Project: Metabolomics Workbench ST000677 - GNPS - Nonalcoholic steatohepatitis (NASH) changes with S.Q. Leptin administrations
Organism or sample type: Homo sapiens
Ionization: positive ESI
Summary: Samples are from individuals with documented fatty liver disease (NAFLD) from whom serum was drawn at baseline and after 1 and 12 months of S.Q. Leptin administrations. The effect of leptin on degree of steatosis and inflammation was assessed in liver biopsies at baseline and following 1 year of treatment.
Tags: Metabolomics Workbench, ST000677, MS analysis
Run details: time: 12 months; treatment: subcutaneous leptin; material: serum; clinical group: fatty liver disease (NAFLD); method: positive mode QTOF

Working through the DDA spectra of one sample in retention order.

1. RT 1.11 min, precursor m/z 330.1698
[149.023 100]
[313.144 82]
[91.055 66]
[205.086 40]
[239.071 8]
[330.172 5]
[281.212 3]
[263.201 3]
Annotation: Benzyl butyl phthalate, CCCCOC(=O)c1ccccc1C(=O)OCc1ccccc1 or a close isomer (C19H20O4, [M+NH4]+). Class: Benzene and substituted derivatives.
Chance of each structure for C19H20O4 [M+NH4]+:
Benzyl butyl phthalate, CCCCOC(=O)c1ccccc1C(=O)OCc1ccccc1, p=0.99
other, p=0.01
Fragment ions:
m/z 330.172 precursor
m/z 313.144 C19H21O4+ loss of NH3
m/z 205.086 C12H13O3+ loss of C7H11NO
m/z 149.023 C8H5O3+ loss of C11H19NO
m/z 91.055 C7H7+

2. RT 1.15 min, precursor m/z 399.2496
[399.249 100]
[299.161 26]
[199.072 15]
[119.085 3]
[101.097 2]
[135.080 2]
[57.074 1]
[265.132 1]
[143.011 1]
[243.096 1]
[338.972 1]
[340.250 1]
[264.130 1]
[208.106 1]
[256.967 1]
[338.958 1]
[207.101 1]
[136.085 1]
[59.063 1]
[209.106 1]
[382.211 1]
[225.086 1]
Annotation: Tentative: Tri(butoxyethyl)phosphate (C18H39O7P, [M+H]+), CCCCOCCOP(=O)(OCCOCCCC)OCCOCCCC, or a close isomer. Ambiguous: CCCCOC(C)OP(=O)(OC(C)OCCCC)OC(C)OCCCC fits too. Belongs to Organic phosphoric acids and derivatives.
Fragment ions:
m/z 399.249 precursor
m/z 299.161 C12H28O6P+ loss of C6H12O
m/z 199.072 C6H16O5P+
m/z 143.011 C2H8O5P+
m/z 101.097 C6H13O+

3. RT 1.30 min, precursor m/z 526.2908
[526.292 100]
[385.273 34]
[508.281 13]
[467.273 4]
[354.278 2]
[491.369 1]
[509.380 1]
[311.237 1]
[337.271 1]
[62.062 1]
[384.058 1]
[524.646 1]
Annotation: Level 3: LPE 22:6 | C27H44NO7P | [M+H]+. Double-bond position and branching are not determined.
Fragment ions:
m/z 526.292 precursor
m/z 508.281 C27H43NO6P+ loss of H2O
m/z 385.273 C25H37O3+ loss of C2H8NO4P
